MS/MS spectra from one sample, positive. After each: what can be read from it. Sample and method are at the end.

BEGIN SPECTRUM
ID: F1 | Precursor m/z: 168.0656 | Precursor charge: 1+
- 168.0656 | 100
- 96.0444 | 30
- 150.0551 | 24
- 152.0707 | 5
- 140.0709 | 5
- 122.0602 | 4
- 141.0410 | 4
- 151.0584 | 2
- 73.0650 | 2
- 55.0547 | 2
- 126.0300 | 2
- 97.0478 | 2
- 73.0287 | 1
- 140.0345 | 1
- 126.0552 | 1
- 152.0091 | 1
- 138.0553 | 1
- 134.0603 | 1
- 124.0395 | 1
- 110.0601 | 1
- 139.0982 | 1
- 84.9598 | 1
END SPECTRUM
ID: The ion is C8H10NO3+. Estimated probability 1.00. It comes off at 0.3 min.
Peak formulas, by exact mass: 168.0656: C8H10NO3+ (precursor); 150.0551: C8H8NO2+ (loss of H2O); 140.0709: C7H10NO2+ (loss of CO); 122.0602: C7H8NO+ (loss of CH2O2); 96.0444: C5H6NO+ (loss of C3H4O2); 73.0287: C3H5O2+ (loss of C5H5NO); 55.0547: C4H7+ (loss of C4H3NO3)

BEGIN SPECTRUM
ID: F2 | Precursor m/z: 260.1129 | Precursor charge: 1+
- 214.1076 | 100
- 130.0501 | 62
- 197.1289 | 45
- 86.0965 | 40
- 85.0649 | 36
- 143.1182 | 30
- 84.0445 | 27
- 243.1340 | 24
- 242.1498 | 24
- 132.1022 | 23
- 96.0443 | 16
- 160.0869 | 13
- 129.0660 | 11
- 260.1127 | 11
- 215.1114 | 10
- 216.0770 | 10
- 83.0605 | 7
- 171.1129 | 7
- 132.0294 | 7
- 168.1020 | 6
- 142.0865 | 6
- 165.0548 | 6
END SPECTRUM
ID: Likely formula C11H17NO6 ([M+H]+, ion C11H18NO6+). Likely class: Carboxylic acids and derivatives. Estimated probability 0.93. It comes off at 0.6 min.
Peak formulas, by exact mass: 260.1127: C11H18NO6+ (precursor); 214.1076: C10H16NO4+ (loss of CH2O2); 168.1020: C9H14NO2+ (loss of C2H4O4); 165.0548: C9H9O3+ (loss of C2H9NO3); 142.0865: C7H12NO2+ (loss of C4H6O4); 132.1022: C6H14NO2+ (loss of C5H4O4); 132.0294: C4H6NO4+ (loss of C7H12O2); 130.0501: C5H8NO3+ (loss of C6H10O3); 96.0443: C5H6NO+ (loss of C6H12O5); 86.0965: C5H12N+ (loss of C6H6O6); 85.0649: C5H9O+ (loss of C6H9NO5); 84.0445: C4H6NO+ (loss of C7H12O5)

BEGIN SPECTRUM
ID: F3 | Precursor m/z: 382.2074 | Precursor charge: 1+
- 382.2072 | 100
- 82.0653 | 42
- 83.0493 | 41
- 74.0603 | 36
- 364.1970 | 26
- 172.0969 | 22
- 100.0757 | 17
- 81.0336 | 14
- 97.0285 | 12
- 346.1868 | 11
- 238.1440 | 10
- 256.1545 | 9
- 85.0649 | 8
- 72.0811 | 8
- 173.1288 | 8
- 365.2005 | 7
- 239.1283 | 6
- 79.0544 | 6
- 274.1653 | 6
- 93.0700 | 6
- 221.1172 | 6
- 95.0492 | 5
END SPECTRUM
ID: Tentative composition C16H32NO9+. Estimated probability 0.62. It comes off at 1.1 min.
Peak formulas, by exact mass: 382.2072: C16H32NO9+ (precursor); 364.1970: C16H30NO8+ (loss of H2O); 346.1868: C16H28NO7+ (loss of 2 H2O); 274.1653: C13H24NO5+ (loss of C3H8O4); 256.1545: C13H22NO4+ (loss of C3H10O5); 239.1283: C13H19O4+ (loss of C3H13NO5); 238.1440: C13H20NO3+ (loss of C3H12O6); 221.1172: C13H17O3+ (loss of C3H15NO6); 172.0969: C8H14NO3+; 100.0757: C5H10NO+; 97.0285: C5H5O2+; 95.0492: C6H7O+; 93.0700: C7H9+; 85.0649: C5H9O+; 83.0493: C5H7O+; 82.0653: C5H8N+; 81.0336: C5H5O+; 79.0544: C6H7+; 74.0603: C3H8NO+; 72.0811: C4H10N+

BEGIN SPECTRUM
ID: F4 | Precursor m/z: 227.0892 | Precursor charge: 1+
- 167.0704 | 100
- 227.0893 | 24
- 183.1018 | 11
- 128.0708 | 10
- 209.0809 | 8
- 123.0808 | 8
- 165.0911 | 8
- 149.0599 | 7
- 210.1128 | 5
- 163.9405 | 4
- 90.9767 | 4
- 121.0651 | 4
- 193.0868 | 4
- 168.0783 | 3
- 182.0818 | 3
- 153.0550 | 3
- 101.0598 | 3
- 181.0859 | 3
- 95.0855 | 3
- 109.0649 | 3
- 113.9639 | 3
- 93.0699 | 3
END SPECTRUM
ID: Likely formula C9H16O5 ([M+Na]+, ion C9H16NaO5+). Another ion of the same compound would help confirm this. Estimated probability 0.92. It comes off at 1.7 min.
Peak formulas, by exact mass: 227.0893: C9H16NaO5+ (precursor); 167.0704: C9H11O3+ (loss of H5NaO2); 149.0599: C9H9O2+ (loss of H7NaO3); 123.0808: C8H11O+ (loss of CH5NaO4)

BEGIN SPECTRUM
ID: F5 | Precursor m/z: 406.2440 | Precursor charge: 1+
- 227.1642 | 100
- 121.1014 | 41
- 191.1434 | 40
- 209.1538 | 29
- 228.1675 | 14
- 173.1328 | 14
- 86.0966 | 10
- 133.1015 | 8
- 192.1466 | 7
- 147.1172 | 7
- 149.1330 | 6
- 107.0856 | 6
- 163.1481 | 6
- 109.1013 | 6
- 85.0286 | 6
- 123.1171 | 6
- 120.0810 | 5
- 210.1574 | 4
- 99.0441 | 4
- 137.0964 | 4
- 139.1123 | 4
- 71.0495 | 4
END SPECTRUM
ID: Likely formula C19H32O8 ([M+NH4]+, ion C19H36NO8+). Estimated probability 0.97. It comes off at 2.7 min.
Peak formulas, by exact mass: 227.1642: C13H23O3+ (loss of C6H13NO5); 209.1538: C13H21O2+ (loss of C6H15NO6); 191.1434: C13H19O+; 173.1328: C13H17+; 163.1481: C12H19+; 149.1330: C11H17+; 147.1172: C11H15+; 139.1123: C9H15O+; 137.0964: C9H13O+; 133.1015: C10H13+; 123.1171: C9H15+; 121.1014: C9H13+; 109.1013: C8H13+; 107.0856: C8H11+; 99.0441: C5H7O2+; 85.0286: C4H5O2+

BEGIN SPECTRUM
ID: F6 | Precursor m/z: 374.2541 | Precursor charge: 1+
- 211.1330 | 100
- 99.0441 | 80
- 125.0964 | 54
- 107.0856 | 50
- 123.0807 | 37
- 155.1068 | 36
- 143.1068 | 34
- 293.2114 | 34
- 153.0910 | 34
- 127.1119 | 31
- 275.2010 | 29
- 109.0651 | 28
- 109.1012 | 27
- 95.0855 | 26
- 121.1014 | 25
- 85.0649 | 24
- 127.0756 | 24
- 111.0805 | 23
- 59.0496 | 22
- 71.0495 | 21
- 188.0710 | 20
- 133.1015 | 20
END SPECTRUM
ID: The ion is C19H36NO6+. Estimated probability 0.93. It comes off at 3.3 min.
Peak formulas, by exact mass: 293.2114: C18H29O3+ (loss of CH7NO3); 275.2010: C18H27O2+ (loss of CH9NO4); 211.1330: C12H19O3+ (loss of C7H17NO3); 188.0710: C11H10NO2+ (loss of C8H26O4); 155.1068: C9H15O2+; 153.0910: C9H13O2+; 143.1068: C8H15O2+; 133.1015: C10H13+; 127.1119: C8H15O+; 127.0756: C7H11O2+; 125.0964: C8H13O+; 123.0807: C8H11O+; 121.1014: C9H13+; 111.0805: C7H11O+; 109.1012: C8H13+; 109.0651: C7H9O+; 107.0856: C8H11+; 99.0441: C5H7O2+; 95.0855: C7H11+; 85.0649: C5H9O+; 71.0495: C4H7O+; 59.0496: C3H7O+

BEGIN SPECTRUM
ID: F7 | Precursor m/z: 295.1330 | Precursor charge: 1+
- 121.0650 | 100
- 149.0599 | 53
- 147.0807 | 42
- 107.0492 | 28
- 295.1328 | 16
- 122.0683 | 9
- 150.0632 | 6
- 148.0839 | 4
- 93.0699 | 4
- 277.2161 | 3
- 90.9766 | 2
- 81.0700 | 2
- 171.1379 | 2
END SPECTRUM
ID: The ion is C19H19O3+. Estimated probability 0.94. It comes off at 4.1 min.
Peak formulas, by exact mass: 295.1328: C19H19O3+ (precursor); 149.0599: C9H9O2+ (loss of C10H10O); 147.0807: C10H11O+ (loss of C9H8O2); 121.0650: C8H9O+ (loss of C11H10O2); 107.0492: C7H7O+ (loss of C12H12O2)

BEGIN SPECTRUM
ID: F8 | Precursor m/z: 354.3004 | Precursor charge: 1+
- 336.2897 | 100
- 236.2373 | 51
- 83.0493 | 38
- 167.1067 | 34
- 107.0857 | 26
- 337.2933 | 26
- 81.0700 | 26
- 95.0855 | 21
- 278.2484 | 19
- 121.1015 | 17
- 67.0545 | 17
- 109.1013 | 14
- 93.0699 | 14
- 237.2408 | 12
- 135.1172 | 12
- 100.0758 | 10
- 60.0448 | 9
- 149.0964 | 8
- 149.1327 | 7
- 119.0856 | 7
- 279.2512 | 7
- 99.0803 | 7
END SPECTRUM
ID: Likely formula C21H39NO3 ([M+H]+, ion C21H40NO3+). Estimated probability 0.85. It comes off at 4.3 min.
Peak formulas, by exact mass: 336.2897: C21H38NO2+ (loss of H2O); 278.2484: C18H32NO+ (loss of C3H8O2); 236.2373: C16H30N+ (loss of C5H10O3); 167.1067: C10H15O2+ (loss of C11H25NO); 149.1327: C11H17+; 149.0964: C10H13O+; 135.1172: C10H15+; 121.1015: C9H13+; 119.0856: C9H11+; 109.1013: C8H13+; 107.0857: C8H11+; 100.0758: C5H10NO+; 99.0803: C6H11O+; 95.0855: C7H11+; 93.0699: C7H9+; 83.0493: C5H7O+; 81.0700: C6H9+; 67.0545: C5H7+; 60.0448: C2H6NO+

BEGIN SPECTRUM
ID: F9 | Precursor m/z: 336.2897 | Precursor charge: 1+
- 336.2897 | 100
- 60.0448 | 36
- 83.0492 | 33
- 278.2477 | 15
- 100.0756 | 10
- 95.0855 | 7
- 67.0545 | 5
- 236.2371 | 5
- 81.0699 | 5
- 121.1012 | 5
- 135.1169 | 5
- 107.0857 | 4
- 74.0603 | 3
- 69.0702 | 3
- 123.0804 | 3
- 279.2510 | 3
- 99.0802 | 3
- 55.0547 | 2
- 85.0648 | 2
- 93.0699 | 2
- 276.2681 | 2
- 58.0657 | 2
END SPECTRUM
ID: The ion is C21H38NO2+. Estimated probability 0.99. It comes off at 4.6 min.
Peak formulas, by exact mass: 336.2897: C21H38NO2+ (precursor); 278.2477: C18H32NO+ (loss of C3H6O); 276.2681: C19H34N+ (loss of C2H4O2); 236.2371: C16H30N+ (loss of C5H8O2); 135.1169: C10H15+; 123.0804: C8H11O+; 121.1012: C9H13+; 107.0857: C8H11+; 100.0756: C5H10NO+; 99.0802: C6H11O+; 95.0855: C7H11+; 93.0699: C7H9+; 85.0648: C5H9O+; 83.0492: C5H7O+; 81.0699: C6H9+; 74.0603: C3H8NO+; 69.0702: C5H9+; 67.0545: C5H7+; 60.0448: C2H6NO+; 58.0657: C3H8N+; 55.0547: C4H7+

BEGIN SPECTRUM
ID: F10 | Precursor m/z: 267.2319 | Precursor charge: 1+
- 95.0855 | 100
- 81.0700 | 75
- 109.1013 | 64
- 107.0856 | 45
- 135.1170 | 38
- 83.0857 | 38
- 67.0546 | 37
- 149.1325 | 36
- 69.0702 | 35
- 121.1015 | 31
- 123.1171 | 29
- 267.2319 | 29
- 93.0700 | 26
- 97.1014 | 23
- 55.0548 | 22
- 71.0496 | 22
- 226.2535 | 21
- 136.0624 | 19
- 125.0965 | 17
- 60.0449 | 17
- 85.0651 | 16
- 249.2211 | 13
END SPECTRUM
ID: The ion is C17H31O2+. Estimated probability 0.99. It comes off at 4.8 min.
Peak formulas, by exact mass: 267.2319: C17H31O2+ (precursor); 249.2211: C17H29O+ (loss of H2O); 149.1325: C11H17+ (loss of C6H14O2); 135.1170: C10H15+ (loss of C7H16O2); 125.0965: C8H13O+ (loss of C9H18O); 123.1171: C9H15+ (loss of C8H16O2); 121.1015: C9H13+ (loss of C8H18O2); 109.1013: C8H13+ (loss of C9H18O2); 107.0856: C8H11+ (loss of C9H20O2); 97.1014: C7H13+ (loss of C10H18O2); 95.0855: C7H11+ (loss of C10H20O2); 93.0700: C7H9+ (loss of C10H22O2); 85.0651: C5H9O+ (loss of C12H22O); 83.0857: C6H11+ (loss of C11H20O2); 81.0700: C6H9+ (loss of C11H22O2); 71.0496: C4H7O+ (loss of C13H24O); 69.0702: C5H9+ (loss of C12H22O2); 67.0546: C5H7+; 55.0548: C4H7+

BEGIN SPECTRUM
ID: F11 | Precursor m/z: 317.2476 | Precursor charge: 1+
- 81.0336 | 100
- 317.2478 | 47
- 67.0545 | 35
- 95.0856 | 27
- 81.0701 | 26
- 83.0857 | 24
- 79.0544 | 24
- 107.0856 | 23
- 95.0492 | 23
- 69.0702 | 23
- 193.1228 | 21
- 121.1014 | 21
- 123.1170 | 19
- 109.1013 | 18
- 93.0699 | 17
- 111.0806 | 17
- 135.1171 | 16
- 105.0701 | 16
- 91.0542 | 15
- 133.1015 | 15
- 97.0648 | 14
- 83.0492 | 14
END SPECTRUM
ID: The ion is C21H33O2+. Estimated probability 0.96. It comes off at 5.2 min.
Peak formulas, by exact mass: 317.2478: C21H33O2+ (precursor); 193.1228: C12H17O2+ (loss of C9H16); 135.1171: C10H15+ (loss of C11H18O2); 133.1015: C10H13+ (loss of C11H20O2); 123.1170: C9H15+ (loss of C12H18O2); 121.1014: C9H13+ (loss of C12H20O2); 111.0806: C7H11O+; 109.1013: C8H13+; 107.0856: C8H11+; 105.0701: C8H9+; 97.0648: C6H9O+; 95.0856: C7H11+; 95.0492: C6H7O+; 93.0699: C7H9+; 91.0542: C7H7+; 83.0857: C6H11+; 83.0492: C5H7O+; 81.0701: C6H9+; 81.0336: C5H5O+; 79.0544: C6H7+; 69.0702: C5H9+; 67.0545: C5H7+

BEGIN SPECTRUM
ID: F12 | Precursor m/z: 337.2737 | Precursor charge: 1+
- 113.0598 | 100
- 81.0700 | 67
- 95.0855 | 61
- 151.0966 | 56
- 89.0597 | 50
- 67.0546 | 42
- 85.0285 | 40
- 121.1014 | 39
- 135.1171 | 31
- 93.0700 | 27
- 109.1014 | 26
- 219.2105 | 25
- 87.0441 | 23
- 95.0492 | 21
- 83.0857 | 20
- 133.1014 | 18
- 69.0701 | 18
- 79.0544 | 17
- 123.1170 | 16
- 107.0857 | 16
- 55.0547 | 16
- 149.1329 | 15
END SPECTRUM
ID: The ion is C21H37O3+. Estimated probability 0.99. It comes off at 6.0 min.
Peak formulas, by exact mass: 219.2105: C16H27+ (loss of C5H10O3); 149.1329: C11H17+ (loss of C10H20O3); 135.1171: C10H15+; 133.1014: C10H13+; 123.1170: C9H15+; 121.1014: C9H13+; 113.0598: C6H9O2+; 109.1014: C8H13+; 107.0857: C8H11+; 95.0855: C7H11+; 95.0492: C6H7O+; 93.0700: C7H9+; 87.0441: C4H7O2+; 85.0285: C4H5O2+; 83.0857: C6H11+; 81.0700: C6H9+; 79.0544: C6H7+; 69.0701: C5H9+; 67.0546: C5H7+; 55.0547: C4H7+

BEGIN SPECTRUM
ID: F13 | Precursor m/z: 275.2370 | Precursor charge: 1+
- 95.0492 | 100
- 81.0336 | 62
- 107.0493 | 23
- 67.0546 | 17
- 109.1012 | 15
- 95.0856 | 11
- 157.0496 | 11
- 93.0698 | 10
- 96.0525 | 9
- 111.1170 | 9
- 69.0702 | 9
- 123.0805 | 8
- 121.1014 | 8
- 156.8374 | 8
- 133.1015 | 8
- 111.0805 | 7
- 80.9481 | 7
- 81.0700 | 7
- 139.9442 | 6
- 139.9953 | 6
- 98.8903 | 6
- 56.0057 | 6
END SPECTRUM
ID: The ion is C19H31O+. Estimated probability 1.00. It comes off at 6.4 min.
Peak formulas, by exact mass: 133.1015: C10H13+ (loss of C9H18O); 123.0805: C8H11O+ (loss of C11H20); 121.1014: C9H13+ (loss of C10H18O); 111.1170: C8H15+ (loss of C11H16O); 111.0805: C7H11O+ (loss of C12H20); 109.1012: C8H13+ (loss of C11H18O); 107.0493: C7H7O+ (loss of C12H24); 95.0856: C7H11+ (loss of C12H20O); 95.0492: C6H7O+ (loss of C13H24); 93.0698: C7H9+ (loss of C12H22O); 81.0700: C6H9+ (loss of C13H22O); 81.0336: C5H5O+ (loss of C14H26); 69.0702: C5H9+; 67.0546: C5H7+
Chance of each structure for C19H30O [M+H]+: C=CCCCCCCCCCCCC=Cc1ccco1 (in silico) 0.10; not listed 0.90

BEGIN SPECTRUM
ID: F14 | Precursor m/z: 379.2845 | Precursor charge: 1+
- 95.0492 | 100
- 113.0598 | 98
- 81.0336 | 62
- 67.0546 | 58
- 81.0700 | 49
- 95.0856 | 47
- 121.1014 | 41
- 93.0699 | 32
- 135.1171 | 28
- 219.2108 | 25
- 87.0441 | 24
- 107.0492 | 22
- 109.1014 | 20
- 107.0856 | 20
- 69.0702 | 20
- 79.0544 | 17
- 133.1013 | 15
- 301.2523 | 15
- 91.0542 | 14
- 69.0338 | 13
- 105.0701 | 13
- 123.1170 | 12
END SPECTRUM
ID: Tentative composition C23H39O4+. Estimated probability 0.71. It comes off at 6.5 min.
Peak formulas, by exact mass: 301.2523: C21H33O+ (loss of C2H6O3); 219.2108: C16H27+ (loss of C7H12O4); 135.1171: C10H15+; 133.1013: C10H13+; 123.1170: C9H15+; 121.1014: C9H13+; 113.0598: C6H9O2+; 109.1014: C8H13+; 107.0856: C8H11+; 107.0492: C7H7O+; 105.0701: C8H9+; 95.0856: C7H11+; 95.0492: C6H7O+; 93.0699: C7H9+; 91.0542: C7H7+; 87.0441: C4H7O2+; 81.0700: C6H9+; 81.0336: C5H5O+; 79.0544: C6H7+; 69.0702: C5H9+; 69.0338: C4H5O+; 67.0546: C5H7+

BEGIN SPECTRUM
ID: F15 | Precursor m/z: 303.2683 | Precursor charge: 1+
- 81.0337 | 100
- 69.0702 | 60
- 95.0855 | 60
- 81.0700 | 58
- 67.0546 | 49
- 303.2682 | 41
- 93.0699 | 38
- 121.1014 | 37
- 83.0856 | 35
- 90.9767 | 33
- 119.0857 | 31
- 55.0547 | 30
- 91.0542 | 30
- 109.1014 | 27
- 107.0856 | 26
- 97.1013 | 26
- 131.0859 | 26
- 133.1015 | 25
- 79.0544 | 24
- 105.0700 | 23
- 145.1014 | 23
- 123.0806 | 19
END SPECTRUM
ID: The ion is C21H35O+. Estimated probability 1.00. It comes off at 6.7 min.
Peak formulas, by exact mass: 303.2682: C21H35O+ (precursor); 145.1014: C11H13+ (loss of C10H22O); 133.1015: C10H13+ (loss of C11H22O); 131.0859: C10H11+ (loss of C11H24O); 123.0806: C8H11O+ (loss of C13H24); 121.1014: C9H13+ (loss of C12H22O); 119.0857: C9H11+ (loss of C12H24O); 109.1014: C8H13+ (loss of C13H22O); 107.0856: C8H11+ (loss of C13H24O); 105.0700: C8H9+ (loss of C13H26O); 97.1013: C7H13+; 95.0855: C7H11+; 93.0699: C7H9+; 91.0542: C7H7+; 83.0856: C6H11+; 81.0700: C6H9+; 81.0337: C5H5O+; 79.0544: C6H7+; 69.0702: C5H9+; 67.0546: C5H7+; 55.0547: C4H7+

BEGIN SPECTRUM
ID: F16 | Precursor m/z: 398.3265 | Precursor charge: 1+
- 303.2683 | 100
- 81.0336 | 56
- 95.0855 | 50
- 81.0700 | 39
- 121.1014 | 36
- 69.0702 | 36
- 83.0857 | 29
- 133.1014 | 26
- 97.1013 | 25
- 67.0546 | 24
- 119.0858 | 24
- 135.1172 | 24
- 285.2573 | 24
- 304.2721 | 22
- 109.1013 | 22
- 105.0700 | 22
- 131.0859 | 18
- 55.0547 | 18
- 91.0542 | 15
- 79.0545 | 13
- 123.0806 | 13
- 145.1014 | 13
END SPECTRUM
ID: The ion is C23H44NO4+. Estimated probability 1.00. It comes off at 6.7 min.
Peak formulas, by exact mass: 303.2683: C21H35O+ (loss of C2H9NO3); 285.2573: C21H33+ (loss of C2H11NO4); 145.1014: C11H13+; 135.1172: C10H15+; 133.1014: C10H13+; 131.0859: C10H11+; 123.0806: C8H11O+; 121.1014: C9H13+; 119.0858: C9H11+; 109.1013: C8H13+; 105.0700: C8H9+; 97.1013: C7H13+; 95.0855: C7H11+; 91.0542: C7H7+; 83.0857: C6H11+; 81.0700: C6H9+; 81.0336: C5H5O+; 79.0545: C6H7+; 69.0702: C5H9+; 67.0546: C5H7+; 55.0547: C4H7+

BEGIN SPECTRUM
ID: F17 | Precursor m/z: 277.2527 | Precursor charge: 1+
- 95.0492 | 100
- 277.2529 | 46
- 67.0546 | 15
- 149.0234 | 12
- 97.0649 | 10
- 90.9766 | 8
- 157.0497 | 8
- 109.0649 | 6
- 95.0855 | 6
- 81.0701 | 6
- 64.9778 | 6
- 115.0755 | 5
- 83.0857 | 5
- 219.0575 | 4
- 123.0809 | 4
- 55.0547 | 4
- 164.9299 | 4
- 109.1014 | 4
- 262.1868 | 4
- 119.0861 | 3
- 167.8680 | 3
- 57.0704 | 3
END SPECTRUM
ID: The ion is C19H33O+. Estimated probability 1.00. It comes off at 6.8 min.
Peak formulas, by exact mass: 277.2529: C19H33O+ (precursor); 123.0809: C8H11O+ (loss of C11H22); 109.0649: C7H9O+ (loss of C12H24); 97.0649: C6H9O+ (loss of C13H24); 95.0855: C7H11+ (loss of C12H22O); 95.0492: C6H7O+ (loss of C13H26); 83.0857: C6H11+ (loss of C13H22O); 81.0701: C6H9+ (loss of C13H24O); 67.0546: C5H7+; 55.0547: C4H7+
Chance of each structure: 1-(furan-2-yl)pentadecan-1-ol, CCCCCCCCCCCCCCC(O)c1ccco1 as [M+H-H2O]+ 0.08; 2-[(E)-pentadec-1-enyl]furan, CCCCCCCCCCCCCC=Cc1ccco1 as [M+H]+ 0.06; not listed 0.86

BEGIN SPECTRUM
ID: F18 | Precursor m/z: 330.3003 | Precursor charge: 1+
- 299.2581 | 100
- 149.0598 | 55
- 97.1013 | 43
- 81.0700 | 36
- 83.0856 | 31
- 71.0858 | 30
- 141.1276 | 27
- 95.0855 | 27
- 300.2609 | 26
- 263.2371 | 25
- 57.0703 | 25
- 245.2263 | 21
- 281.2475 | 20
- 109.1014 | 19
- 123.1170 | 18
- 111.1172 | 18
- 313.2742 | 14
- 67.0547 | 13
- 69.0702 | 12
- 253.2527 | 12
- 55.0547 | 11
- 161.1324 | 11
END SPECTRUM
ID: The ion is C19H40NO3+. Estimated probability 1.00. It comes off at 6.9 min.
Peak formulas, by exact mass: 313.2742: C19H37O3+ (loss of NH3); 299.2581: C18H35O3+ (loss of CH5N); 281.2475: C18H33O2+ (loss of CH7NO); 263.2371: C18H31O+ (loss of CH9NO2); 253.2527: C17H33O+ (loss of C2H7NO2); 245.2263: C18H29+ (loss of CH11NO3); 161.1324: C12H17+ (loss of C7H23NO3); 141.1276: C9H17O+ (loss of C10H23NO2); 123.1170: C9H15+; 111.1172: C8H15+; 109.1014: C8H13+; 97.1013: C7H13+; 95.0855: C7H11+; 83.0856: C6H11+; 81.0700: C6H9+; 71.0858: C5H11+; 69.0702: C5H9+; 67.0547: C5H7+; 57.0703: C4H9+; 55.0547: C4H7+

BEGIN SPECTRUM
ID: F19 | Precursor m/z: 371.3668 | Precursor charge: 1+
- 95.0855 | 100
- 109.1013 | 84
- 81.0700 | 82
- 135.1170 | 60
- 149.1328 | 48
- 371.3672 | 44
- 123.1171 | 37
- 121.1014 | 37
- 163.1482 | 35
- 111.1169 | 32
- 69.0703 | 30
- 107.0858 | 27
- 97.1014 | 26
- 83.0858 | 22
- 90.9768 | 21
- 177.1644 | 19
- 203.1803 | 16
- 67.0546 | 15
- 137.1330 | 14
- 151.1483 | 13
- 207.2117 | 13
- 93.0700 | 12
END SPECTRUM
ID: The ion is C27H47+. Likely class: Steroids and steroid derivatives. Estimated probability 1.00. It comes off at 7.9 min.
Peak formulas, by exact mass: 371.3672: C27H47+ (precursor); 207.2117: C15H27+ (loss of C12H20); 203.1803: C15H23+ (loss of C12H24); 177.1644: C13H21+ (loss of C14H26); 163.1482: C12H19+; 151.1483: C11H19+; 149.1328: C11H17+; 137.1330: C10H17+; 135.1170: C10H15+; 123.1171: C9H15+; 121.1014: C9H13+; 111.1169: C8H15+; 109.1013: C8H13+; 107.0858: C8H11+; 97.1014: C7H13+; 95.0855: C7H11+; 93.0700: C7H9+; 83.0858: C6H11+; 81.0700: C6H9+; 69.0703: C5H9+; 67.0546: C5H7+

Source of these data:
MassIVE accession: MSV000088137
